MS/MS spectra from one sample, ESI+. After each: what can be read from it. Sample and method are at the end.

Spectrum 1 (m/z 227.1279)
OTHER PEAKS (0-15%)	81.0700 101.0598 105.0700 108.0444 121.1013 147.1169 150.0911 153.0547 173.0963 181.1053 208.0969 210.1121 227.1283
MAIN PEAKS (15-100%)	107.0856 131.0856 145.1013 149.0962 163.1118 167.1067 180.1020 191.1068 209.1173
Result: The ion is C12H19O4+. (p = 1.00). Elutes at 2.8 min.
Peaks: 227.1283: precursor | 209.1173: C12H17O3+ (H2O lost) | 191.1068: C12H15O2+ (2 H2O lost) | 173.0963: C12H13O+ (3 H2O lost) | 167.1067: C10H15O2+ (C2H4O2 lost) | 163.1118: C11H15O+ (CH2O2 + H2O lost) | 153.0547: C8H9O3+ (C4H10O lost) | 149.0962: C10H13O+ (C2H6O3 lost) | 147.1169: C11H15+ (CH4O4 lost) | 145.1013: C11H13+ (CH6O4 lost) | 131.0856: C10H11+ (C2H8O4 lost) | 107.0856: C8H11+ | 105.0700: C8H9+ | 101.0598: C5H9O2+ | 81.0700: C6H9+

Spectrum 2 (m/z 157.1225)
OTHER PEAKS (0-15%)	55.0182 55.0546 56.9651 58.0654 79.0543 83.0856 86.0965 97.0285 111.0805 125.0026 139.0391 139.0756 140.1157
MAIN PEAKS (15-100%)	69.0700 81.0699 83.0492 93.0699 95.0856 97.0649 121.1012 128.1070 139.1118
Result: Likely formula C9H16O2 ([M+H]+, ion C9H17O2+). (p = 0.98). Elutes at 2.7 min.
Peaks: 139.1118: C9H15O+ (H2O lost) | 111.0805: C7H11O+ (C2H6O lost) | 97.0649: C6H9O+ (C3H8O lost) | 95.0856: C7H11+ (C2H6O2 lost) | 93.0699: C7H9+ (C2H8O2 lost) | 83.0856: C6H11+ (C3H6O2 lost) | 83.0492: C5H7O+ (C4H10O lost) | 81.0699: C6H9+ (C3H8O2 lost) | 79.0543: C6H7+ (C3H10O2 lost) | 69.0700: C5H9+ (C4H8O2 lost) | 55.0546: C4H7+ | 55.0182: C3H3O+
Chance of each structure for C9H16O2 [M+H]+: Delta-nonalactone, CCCCC1CCCC(=O)O1: 6% | 4-(2-hydroxypropan-2-yl)cyclohexan-1-one, CC(C)(O)C1CCC(=O)CC1: 4% | other: 90%

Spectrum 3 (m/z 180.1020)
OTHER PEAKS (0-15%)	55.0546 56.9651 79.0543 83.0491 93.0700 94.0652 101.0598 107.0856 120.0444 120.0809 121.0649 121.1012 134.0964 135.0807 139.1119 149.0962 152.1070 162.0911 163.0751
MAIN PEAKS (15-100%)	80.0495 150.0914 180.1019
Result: The ion is C10H14NO2+. (p = 0.99). Elutes at 2.8 min.
Peaks: 180.1019: precursor | 163.0751: C10H11O2+ (NH3 lost) | 162.0911: C10H12NO+ (H2O lost) | 152.1070: C9H14NO+ (CO lost) | 150.0914: C9H12NO+ (CH2O lost) | 135.0807: C9H11O+ (CH3NO lost) | 134.0964: C9H12N+ (CH2O2 lost) | 121.0649: C8H9O+ (C2H5NO lost) | 120.0809: C8H10N+ (C2H4O2 lost) | 120.0444: C7H6NO+ (C3H8O lost) | 107.0856: C8H11+ (C2H3NO2 lost) | 101.0598: C5H9O2+ (C5H5N lost) | 94.0652: C6H8N+ (C4H6O2 lost) | 93.0700: C7H9+ (C3H5NO2 lost) | 83.0491: C5H7O+ (C5H7NO lost) | 80.0495: C5H6N+ | 79.0543: C6H7+ | 55.0546: C4H7+

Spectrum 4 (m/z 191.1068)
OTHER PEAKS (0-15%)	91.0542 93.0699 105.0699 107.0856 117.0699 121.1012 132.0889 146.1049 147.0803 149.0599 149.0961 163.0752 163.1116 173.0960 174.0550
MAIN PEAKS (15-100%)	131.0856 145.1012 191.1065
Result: The ion is C12H15O2+. (p = 1.00). Elutes at 2.7 min.
Peaks: 191.1065: precursor | 173.0960: C12H13O+ (H2O lost) | 163.1116: C11H15O+ (CO lost) | 149.0961: C10H13O+ (C2H2O lost) | 145.1012: C11H13+ (CH2O2 lost) | 131.0856: C10H11+ (C2H4O2 lost) | 105.0699: C8H9+ (C4H6O2 lost)

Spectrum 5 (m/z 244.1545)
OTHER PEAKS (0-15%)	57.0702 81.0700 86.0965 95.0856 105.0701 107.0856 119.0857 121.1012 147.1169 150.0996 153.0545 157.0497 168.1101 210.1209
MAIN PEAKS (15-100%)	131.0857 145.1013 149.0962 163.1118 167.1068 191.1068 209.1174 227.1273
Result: The ion is C12H22NO4+. (p = 1.00). Elutes at 2.8 min.
Peaks: 227.1273: C12H19O4+ (NH3 lost) | 209.1174: C12H17O3+ (H2O + NH3 lost) | 191.1068: C12H15O2+ (2 H2O + NH3 lost) | 167.1068: C10H15O2+ (C2H7NO2 lost) | 163.1118: C11H15O+ (CH7NO3 lost) | 157.0497: C7H9O4+ (C5H13N lost) | 149.0962: C10H13O+ (C2H9NO3 lost) | 147.1169: C11H15+ (CH7NO4 lost) | 145.1013: C11H13+ (CH9NO4 lost) | 131.0857: C10H11+ | 119.0857: C9H11+ | 107.0856: C8H11+ | 105.0701: C8H9+ | 95.0856: C7H11+ | 81.0700: C6H9+ | 57.0702: C4H9+

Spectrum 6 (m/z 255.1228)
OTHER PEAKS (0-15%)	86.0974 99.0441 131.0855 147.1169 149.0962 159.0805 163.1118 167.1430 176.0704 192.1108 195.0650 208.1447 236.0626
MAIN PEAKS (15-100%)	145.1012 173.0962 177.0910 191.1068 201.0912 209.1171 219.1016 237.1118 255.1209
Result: The ion is C13H19O5+. (p = 1.00). Elutes at 2.9 min.
Peaks: 255.1209: precursor | 237.1118: C13H17O4+ (H2O lost) | 219.1016: C13H15O3+ (2 H2O lost) | 209.1171: C12H17O3+ (CH2O2 lost) | 201.0912: C13H13O2+ (3 H2O lost) | 195.0650: C10H11O4+ (C3H8O lost) | 191.1068: C12H15O2+ (CH2O2 + H2O lost) | 177.0910: C11H13O2+ (C2H6O3 lost) | 173.0962: C12H13O+ (CH6O4 lost) | 167.1430: C11H19O+ (C2O4 lost) | 163.1118: C11H15O+ (C2H4O4 lost) | 159.0805: C11H11O+ (C2H8O4 lost) | 149.0962: C10H13O+ | 147.1169: C11H15+ | 145.1012: C11H13+ | 131.0855: C10H11+ | 99.0441: C5H7O2+

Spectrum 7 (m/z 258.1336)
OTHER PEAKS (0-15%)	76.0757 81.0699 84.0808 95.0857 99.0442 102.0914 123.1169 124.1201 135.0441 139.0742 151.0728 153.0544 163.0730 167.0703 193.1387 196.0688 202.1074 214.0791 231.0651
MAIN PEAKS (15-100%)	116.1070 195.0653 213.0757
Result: Likely formula C12H16O5 ([M+NH4]+, ion C12H20NO5+). (p = 0.95). Elutes at 2.8 min.
Peaks: 213.0757: C10H13O5+ (C2H7N lost) | 202.1074: C9H16NO4+ (C3H4O lost) | 195.0653: C10H11O4+ (C2H9NO lost) | 167.0703: C9H11O3+ (C3H9NO2 lost) | 123.1169: C9H15+ | 99.0442: C5H7O2+ | 81.0699: C6H9+

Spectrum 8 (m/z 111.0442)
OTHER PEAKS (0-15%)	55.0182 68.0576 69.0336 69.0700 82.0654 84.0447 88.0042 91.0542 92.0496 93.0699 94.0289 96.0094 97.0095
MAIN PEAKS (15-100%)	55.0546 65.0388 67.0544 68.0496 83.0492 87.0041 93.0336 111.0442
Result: The ion is C6H7O2+. (p = 1.00). Elutes at 2.9 min.
Peaks: 111.0442: precursor | 93.0336: C6H5O+ (H2O lost) | 83.0492: C5H7O+ (CO lost) | 67.0544: C5H7+ (CO2 lost) | 65.0388: C5H5+ (CH2O2 lost) | 55.0546: C4H7+ (C2O2 lost) | 55.0182: C3H3O+ (C3H4O lost)

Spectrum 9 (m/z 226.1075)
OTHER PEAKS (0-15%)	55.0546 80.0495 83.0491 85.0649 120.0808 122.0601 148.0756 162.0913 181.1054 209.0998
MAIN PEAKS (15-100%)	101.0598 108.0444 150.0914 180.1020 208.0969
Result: Likely formula C11H15NO4 ([M+H]+, ion C11H16NO4+). (p = 1.00). Elutes at 2.7 min.
Peaks: 208.0969: C11H14NO3+ (H2O lost) | 180.1020: C10H14NO2+ (CH2O2 lost) | 162.0913: C10H12NO+ (CH2O2 + H2O lost) | 150.0914: C9H12NO+ (C2H4O3 lost) | 148.0756: C9H10NO+ (C2H6O3 lost) | 122.0601: C7H8NO+ | 120.0808: C8H10N+ | 108.0444: C6H6NO+ | 101.0598: C5H9O2+ | 83.0491: C5H7O+ | 80.0495: C5H6N+ | 55.0546: C4H7+
Chance of each structure for C11H15NO4 [M+H]+: 5-[2-formyl-5-(hydroxymethyl)pyrrol-1-yl]pentanoic acid, O=Cc1ccc(CO)n1CCCCC(=O)O (in silico): 11% | other: 89%

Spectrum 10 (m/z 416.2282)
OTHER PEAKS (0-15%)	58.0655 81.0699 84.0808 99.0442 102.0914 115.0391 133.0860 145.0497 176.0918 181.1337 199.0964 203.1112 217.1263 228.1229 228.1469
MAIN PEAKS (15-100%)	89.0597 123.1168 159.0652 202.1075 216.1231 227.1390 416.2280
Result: Likely formula C20H33NO8 ([M+H]+, ion C20H34NO8+). (p = 0.94). Elutes at 2.9 min.
Peaks: 416.2280: precursor | 228.1229: C11H18NO4+ | 216.1231: C10H18NO4+ | 202.1075: C9H16NO4+ | 199.0964: C10H15O4+ | 176.0918: C7H14NO4+ | 159.0652: C7H11O4+ | 145.0497: C6H9O4+ | 133.0860: C6H13O3+ | 123.1168: C9H15+ | 115.0391: C5H7O3+ | 102.0914: C5H12NO+ | 89.0597: C4H9O2+ | 84.0808: C5H10N+ | 81.0699: C6H9+ | 58.0655: C3H8N+

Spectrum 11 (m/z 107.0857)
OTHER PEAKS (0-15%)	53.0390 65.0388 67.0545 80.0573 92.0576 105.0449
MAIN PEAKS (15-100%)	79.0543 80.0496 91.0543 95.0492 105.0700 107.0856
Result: The ion is C8H11+. (p = 1.00). Elutes at 2.9 min.
Peaks: 107.0856: precursor | 91.0543: C7H7+ (CH4 lost) | 79.0543: C6H7+ (C2H4 lost) | 67.0545: C5H7+ (C3H4 lost) | 65.0388: C5H5+ (C3H6 lost) | 53.0390: C4H5+ (C4H6 lost)

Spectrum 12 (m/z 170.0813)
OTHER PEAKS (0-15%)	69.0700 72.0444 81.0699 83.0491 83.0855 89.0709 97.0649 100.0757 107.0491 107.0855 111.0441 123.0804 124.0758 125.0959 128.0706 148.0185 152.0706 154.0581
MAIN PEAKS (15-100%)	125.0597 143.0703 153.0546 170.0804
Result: The ion is C8H12NO3+. (p = 0.97). Elutes at 2.8 min.
Peaks: 170.0804: precursor | 153.0546: C8H9O3+ (NH3 lost) | 152.0706: C8H10NO2+ (H2O lost) | 143.0703: C7H11O3+ (HCN lost) | 128.0706: C6H10NO2+ (C2H2O lost) | 125.0597: C7H9O2+ (CH3NO lost) | 124.0758: C7H10NO+ (CH2O2 lost) | 111.0441: C6H7O2+ (C2H5NO lost) | 107.0491: C7H7O+ (CH5NO2 lost) | 100.0757: C5H10NO+ (C3H2O2 lost) | 97.0649: C6H9O+ (C2H3NO2 lost) | 83.0855: C6H11+ (C2HNO3 lost) | 83.0491: C5H7O+ (C3H5NO2 lost) | 81.0699: C6H9+ (C2H3NO3 lost) | 72.0444: C3H6NO+ (C5H6O2 lost) | 69.0700: C5H9+

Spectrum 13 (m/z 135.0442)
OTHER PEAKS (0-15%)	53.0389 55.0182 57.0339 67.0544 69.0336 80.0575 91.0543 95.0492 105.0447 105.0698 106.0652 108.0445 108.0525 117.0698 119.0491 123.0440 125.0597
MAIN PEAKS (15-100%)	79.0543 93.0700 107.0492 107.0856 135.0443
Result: The ion is C8H7O2+. (p = 1.00). Elutes at 2.8 min.
Peaks: 135.0443: precursor | 107.0492: C7H7O+ (CO lost) | 91.0543: C7H7+ (CO2 lost) | 79.0543: C6H7+ (C2O2 lost) | 69.0336: C4H5O+ (C4H2O lost) | 55.0182: C3H3O+ (C5H4O lost) | 53.0389: C4H5+ (C4H2O2 lost)

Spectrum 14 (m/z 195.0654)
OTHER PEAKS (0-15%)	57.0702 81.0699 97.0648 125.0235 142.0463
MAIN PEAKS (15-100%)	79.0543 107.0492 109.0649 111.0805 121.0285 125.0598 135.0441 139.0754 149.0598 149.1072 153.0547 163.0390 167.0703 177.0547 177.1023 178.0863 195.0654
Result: The ion is C10H11O4+. (p = 1.00). Elutes at 2.8 min.
Peaks: 195.0654: precursor | 177.0547: C10H9O3+ (H2O lost) | 167.0703: C9H11O3+ (CO lost) | 163.0390: C9H7O3+ (CH4O lost) | 153.0547: C8H9O3+ (C2H2O lost) | 149.0598: C9H9O2+ (CH2O2 lost) | 139.0754: C8H11O2+ (C2O2 lost) | 135.0441: C8H7O2+ (C2H4O2 lost) | 125.0598: C7H9O2+ (C3H2O2 lost) | 125.0235: C6H5O3+ (C4H6O lost) | 121.0285: C7H5O2+ (C3H6O2 lost) | 111.0805: C7H11O+ (C3O3 lost) | 109.0649: C7H9O+ (C3H2O3 lost) | 107.0492: C7H7O+ (C3H4O3 lost) | 97.0648: C6H9O+ (C4H2O3 lost) | 81.0699: C6H9+ | 79.0543: C6H7+

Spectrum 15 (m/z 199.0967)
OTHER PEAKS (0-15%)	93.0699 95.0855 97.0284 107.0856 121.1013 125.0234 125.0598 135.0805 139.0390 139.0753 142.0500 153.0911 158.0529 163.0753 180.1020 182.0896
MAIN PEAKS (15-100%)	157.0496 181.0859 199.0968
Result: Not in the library, but it fragments like Frequentin (CCCC=CC=CC1CC(O)C(O)C(=O)C1C=O) offset by -54.0470 = -C4H6. Ion C10H15O4+, neutral C10H14O4. The formula is firmer than the structure. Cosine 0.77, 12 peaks. Elutes at 2.9 min.
Peaks: 199.0968: precursor | 181.0859: C10H13O3+ (H2O lost) | 163.0753: C10H11O2+ (2 H2O lost) | 157.0496: C7H9O4+ (C3H6 lost) | 153.0911: C9H13O2+ (CH2O2 lost) | 139.0753: C8H11O2+ (C2H4O2 lost) | 139.0390: C7H7O3+ (C3H8O lost) | 135.0805: C9H11O+ (CH2O2 + H2O lost) | 125.0598: C7H9O2+ (C3H6O2 lost) | 107.0856: C8H11+ (C2H4O4 lost) | 97.0284: C5H5O2+ | 93.0699: C7H9+

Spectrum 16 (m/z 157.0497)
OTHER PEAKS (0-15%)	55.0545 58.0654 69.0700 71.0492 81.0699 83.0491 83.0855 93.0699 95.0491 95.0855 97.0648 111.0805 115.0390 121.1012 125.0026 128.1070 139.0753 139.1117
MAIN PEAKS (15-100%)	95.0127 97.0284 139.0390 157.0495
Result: The ion is C7H9O4+. (p = 1.00) Possibly an in-source product of scan 15. Elutes at 2.9 min.
Peaks: 157.0495: precursor | 139.0390: C7H7O3+ (H2O lost) | 115.0390: C5H7O3+ (C2H2O lost) | 97.0284: C5H5O2+ (C2H4O2 lost) | 95.0491: C6H7O+ (CH2O3 lost) | 95.0127: C5H3O2+ (C2H6O2 lost) | 83.0491: C5H7O+ (C2H2O3 lost) | 71.0492: C4H7O+ (C3H2O3 lost) | 69.0700: C5H9+ (C2O4 lost) | 55.0545: C4H7+

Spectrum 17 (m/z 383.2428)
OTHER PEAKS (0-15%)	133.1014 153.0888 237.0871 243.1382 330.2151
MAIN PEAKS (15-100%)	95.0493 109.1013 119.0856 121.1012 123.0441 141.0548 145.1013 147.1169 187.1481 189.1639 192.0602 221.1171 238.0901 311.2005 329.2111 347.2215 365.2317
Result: The ion is C21H35O6+. (p = 1.00). Elutes at 2.9 min.
Peaks: 365.2317: C21H33O5+ (H2O lost) | 347.2215: C21H31O4+ (2 H2O lost) | 329.2111: C21H29O3+ (3 H2O lost) | 311.2005: C21H27O2+ (H8O4 lost) | 221.1171: C13H17O3+ | 189.1639: C14H21+ | 187.1481: C14H19+ | 147.1169: C11H15+ | 145.1013: C11H13+ | 141.0548: C7H9O3+ | 133.1014: C10H13+ | 123.0441: C7H7O2+ | 119.0856: C9H11+ | 109.1013: C8H13+ | 95.0493: C6H7O+

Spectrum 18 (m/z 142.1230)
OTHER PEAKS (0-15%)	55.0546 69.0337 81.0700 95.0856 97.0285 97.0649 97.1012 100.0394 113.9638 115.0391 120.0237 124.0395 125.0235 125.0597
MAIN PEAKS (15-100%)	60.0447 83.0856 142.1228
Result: Likely formula C8H15NO ([M+H]+, ion C8H16NO+). (p = 0.93). Elutes at 2.8 min.
Peaks: 142.1228: precursor | 97.1012: C7H13+ (CH3NO lost) | 97.0649: C6H9O+ (C2H7N lost) | 83.0856: C6H11+ (C2H5NO lost) | 81.0700: C6H9+ (C2H7NO lost) | 60.0447: C2H6NO+ (C6H10 lost) | 55.0546: C4H7+ (C4H9NO lost)
Chance of each structure for C8H15NO [M+H]+: N-Cyclohexylacetamide, CC(=O)NC1CCCCC1: 47% | other: 53%

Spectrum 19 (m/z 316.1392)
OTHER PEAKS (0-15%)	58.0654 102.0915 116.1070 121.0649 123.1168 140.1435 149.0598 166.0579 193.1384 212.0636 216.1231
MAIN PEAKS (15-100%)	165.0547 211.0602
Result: Likely formula C14H18O7 ([M+NH4]+, ion C14H22NO7+). (p = 0.90). Elutes at 2.8 min.
Peaks: 211.0602: C10H11O5+ | 165.0547: C9H9O3+ | 149.0598: C9H9O2+ | 123.1168: C9H15+

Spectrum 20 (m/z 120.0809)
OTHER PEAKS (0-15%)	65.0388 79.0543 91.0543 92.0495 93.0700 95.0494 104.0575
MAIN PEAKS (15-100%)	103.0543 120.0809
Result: The ion is C8H10N+. (p = 1.00). Elutes at 2.8 min.
Peaks: 120.0809: precursor | 103.0543: C8H7+ (NH3 lost) | 93.0700: C7H9+ (HCN lost) | 92.0495: C6H6N+ (C2H4 lost) | 91.0543: C7H7+ (CH3N lost) | 79.0543: C6H7+ (C2H3N lost) | 65.0388: C5H5+ (C3H5N lost)

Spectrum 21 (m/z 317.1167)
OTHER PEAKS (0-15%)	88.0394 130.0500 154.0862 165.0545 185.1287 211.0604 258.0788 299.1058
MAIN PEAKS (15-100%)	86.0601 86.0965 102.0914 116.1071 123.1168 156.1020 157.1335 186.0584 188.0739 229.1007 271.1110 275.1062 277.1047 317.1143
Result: Likely formula C13H20N2O5S ([M+H]+, ion C13H21N2O5S+). (p = 0.93). Elutes at 2.9 min.
Peaks: 317.1143: precursor | 299.1058: C13H19N2O4S+ (H2O lost) | 275.1062: C11H19N2O4S+ (C2H2O lost) | 271.1110: C12H19N2O3S+ (CH2O2 lost) | 258.0788: C11H16NO4S+ (C2H5NO lost) | 229.1007: C10H17N2O2S+ (C3H4O3 lost) | 211.0604: C10H11O5+ | 188.0739: C8H14NO2S+ | 186.0584: C8H12NO2S+ | 185.1287: C9H17N2O2+ | 165.0545: C9H9O3+ | 157.1335: C8H17N2O+ | 156.1020: C8H14NO2+ | 154.0862: C8H12NO2+ | 130.0500: C5H8NO3+ | 123.1168: C9H15+ | 116.1071: C6H14NO+ | 102.0914: C5H12NO+ | 88.0394: C3H6NO2+ | 86.0965: C5H12N+ | 86.0601: C4H8NO+

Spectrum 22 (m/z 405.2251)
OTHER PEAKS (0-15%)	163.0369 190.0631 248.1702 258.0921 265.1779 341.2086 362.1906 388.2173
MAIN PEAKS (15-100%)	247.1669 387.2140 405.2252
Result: Likely formula C21H34O6 ([M+Na]+, ion C21H34NaO6+). (p = 0.95). Elutes at 2.9 min.
Peaks: 405.2252: precursor | 387.2140: C21H32NaO5+ (H2O lost) | 247.1669: C14H24NaO2+

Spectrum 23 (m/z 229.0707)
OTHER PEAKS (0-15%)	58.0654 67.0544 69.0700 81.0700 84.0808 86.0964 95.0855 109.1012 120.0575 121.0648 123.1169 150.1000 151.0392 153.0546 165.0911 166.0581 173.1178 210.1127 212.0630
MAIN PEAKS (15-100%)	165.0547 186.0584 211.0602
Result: Likely formula C10H12O6 ([M+H]+, ion C10H13O6+). (p = 0.94). Elutes at 2.8 min.
Peaks: 211.0602: C10H11O5+ (H2O lost) | 165.0547: C9H9O3+ (CH2O2 + H2O lost) | 153.0546: C8H9O3+ (C2H4O3 lost) | 151.0392: C8H7O3+ (C2H6O3 lost) | 121.0648: C8H9O+ | 120.0575: C8H8O+• | 95.0855: C7H11+ | 81.0700: C6H9+ | 69.0700: C5H9+ | 67.0544: C5H7+

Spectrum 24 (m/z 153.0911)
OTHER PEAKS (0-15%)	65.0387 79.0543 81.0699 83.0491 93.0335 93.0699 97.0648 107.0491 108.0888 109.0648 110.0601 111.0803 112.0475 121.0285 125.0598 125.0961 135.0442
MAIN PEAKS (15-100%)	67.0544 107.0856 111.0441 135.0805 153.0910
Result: The ion is C9H13O2+. (p = 1.00). Elutes at 2.9 min.
Peaks: 153.0910: precursor | 135.0805: C9H11O+ (H2O lost) | 125.0961: C8H13O+ (CO lost) | 125.0598: C7H9O2+ (C2H4 lost) | 111.0803: C7H11O+ (C2H2O lost) | 111.0441: C6H7O2+ (C3H6 lost) | 107.0856: C8H11+ (CH2O2 lost) | 97.0648: C6H9O+ (C3H4O lost) | 93.0699: C7H9+ (C2H4O2 lost) | 93.0335: C6H5O+ (C3H8O lost) | 83.0491: C5H7O+ (C4H6O lost) | 81.0699: C6H9+ (C3H4O2 lost) | 79.0543: C6H7+ (C3H6O2 lost) | 67.0544: C5H7+ (C4H6O2 lost)

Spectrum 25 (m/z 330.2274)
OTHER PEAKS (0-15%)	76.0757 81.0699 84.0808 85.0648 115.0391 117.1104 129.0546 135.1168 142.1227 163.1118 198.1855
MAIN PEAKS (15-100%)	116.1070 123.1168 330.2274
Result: Likely formula C17H31NO5 ([M+H]+, ion C17H32NO5+). Likely class: Fatty Acyls. (p = 0.95). Elutes at 2.7 min.
Peaks: 330.2274: precursor | 142.1227: C8H16NO+ | 129.0546: C6H9O3+ | 123.1168: C9H15+ | 116.1070: C6H14NO+ | 115.0391: C5H7O3+ | 84.0808: C5H10N+ | 81.0699: C6H9+ | 76.0757: C3H10NO+
Chance of each structure for C17H31NO5 [M+H]+: COCCN1C(C)(C)CC(OC(=O)CCCC(=O)O)CC1(C)C (in silico): 9% | COCCN1C(C)(C)CC(OC(=O)CCC(=O)OC)CC1(C)C (in silico): 6% | other: 85%

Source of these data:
Organism: Alternaria
Instrument: Q Exactive
Study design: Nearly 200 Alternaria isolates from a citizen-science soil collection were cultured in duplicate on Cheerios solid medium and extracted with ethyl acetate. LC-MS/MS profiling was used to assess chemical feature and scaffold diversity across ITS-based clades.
Time: 3 weeks
Material: fungal culture extract
Extract: ethyl acetate
Method: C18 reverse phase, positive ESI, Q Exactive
Study: Chemical and Genetic Fungal Diversity
Keywords: LCMS, ALTERNARIA
Accession: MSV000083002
